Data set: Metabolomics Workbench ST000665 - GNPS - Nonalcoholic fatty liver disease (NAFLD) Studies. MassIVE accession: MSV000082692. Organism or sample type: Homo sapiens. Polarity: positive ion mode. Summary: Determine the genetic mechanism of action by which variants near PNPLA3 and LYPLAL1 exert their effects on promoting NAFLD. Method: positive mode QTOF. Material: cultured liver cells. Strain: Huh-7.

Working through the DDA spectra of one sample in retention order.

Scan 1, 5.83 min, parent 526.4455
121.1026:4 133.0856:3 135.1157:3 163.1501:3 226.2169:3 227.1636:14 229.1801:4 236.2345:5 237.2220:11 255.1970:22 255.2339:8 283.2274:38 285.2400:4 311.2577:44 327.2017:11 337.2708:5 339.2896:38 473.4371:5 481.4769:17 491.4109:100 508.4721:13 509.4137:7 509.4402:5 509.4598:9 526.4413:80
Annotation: Lipid: DG 28:2 (C31H56O5, [M+NH4]+).
Assigned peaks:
- 227.1636 C13H23O3+
- 237.2220 C16H29O+
- 255.1970 C15H27O3+
- 283.2274 C17H31O3+
- 311.2577 C19H35O3+
- 339.2896 C21H39O3+
- 491.4109 C31H55O4+ (H2O + NH3 lost)
- 526.4413 C31H60NO5+ (precursor)

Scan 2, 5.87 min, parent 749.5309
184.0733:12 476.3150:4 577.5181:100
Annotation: Likely formula C40H77O10P ([M+H]+, ion C40H78O10P+). Confidence 0.95.
Assigned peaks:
- 184.0733 C9H12O4+•
- 577.5181 C37H69O4+

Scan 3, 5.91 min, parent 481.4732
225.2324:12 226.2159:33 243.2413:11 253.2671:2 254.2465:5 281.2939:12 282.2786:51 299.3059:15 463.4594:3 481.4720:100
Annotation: Likely formula C30H60N2O2 ([M+H]+, ion C30H61N2O2+). Confidence 0.95.
Assigned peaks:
- 225.2324 C14H29N2+
- 226.2159 C14H28NO+
- 282.2786 C18H36NO+
- 299.3059 C18H39N2O+
- 481.4720 C30H61N2O2+ (precursor)
Structure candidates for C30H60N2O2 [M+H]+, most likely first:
- CCCCCCCCCCCCCCCC(=O)NCCNC(=O)CCCCCCCCCCC (in silico): 18%
- something else: 82%

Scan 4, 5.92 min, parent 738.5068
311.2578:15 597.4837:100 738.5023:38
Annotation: phosphatidylethanolamine; PE 36:5; C41H72NO8P; [M+H]+.
Assigned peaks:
- 311.2578 C19H35O3+
- 738.5023 C41H73NO8P+ (precursor)

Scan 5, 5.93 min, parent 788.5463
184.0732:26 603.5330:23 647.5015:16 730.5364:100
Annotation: Likely formula C42H78NO10P ([M+H]+, ion C42H79NO10P+). Confidence 0.97.
Assigned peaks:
- 184.0732 C5H15NO4P+
- 603.5330 C39H71O4+
- 647.5015 C36H72O7P+
- 730.5364 C40H77NO8P+ (C2H2O2 lost)

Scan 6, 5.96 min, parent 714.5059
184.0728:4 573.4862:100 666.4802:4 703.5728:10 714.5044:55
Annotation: Fragments are those of a phosphatidylethanolamine. Mass fits PE 34:3, C39H72NO8P, as [M+H]+.
Assigned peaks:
- 573.4862 C37H65O4+
- 714.5044 C39H73NO8P+ (precursor)

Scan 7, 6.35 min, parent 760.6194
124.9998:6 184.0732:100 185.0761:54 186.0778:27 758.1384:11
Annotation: [M+H]+ of PC O-35:1, C43H86NO7P (rule-based lipid annotation). Only the total of carbons and double bonds is known.
Assigned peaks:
- 124.9998 C2H6O4P+
- 184.0732 C5H15NO4P+

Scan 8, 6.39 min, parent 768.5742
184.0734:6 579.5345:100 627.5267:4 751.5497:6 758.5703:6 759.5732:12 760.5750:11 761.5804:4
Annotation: [M+NH4]+ of PG 34:0, C40H79O10P (rule-based lipid annotation).
Assigned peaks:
- 579.5345 C37H71O4+
- 751.5497 C40H80O10P+ (NH3 lost)
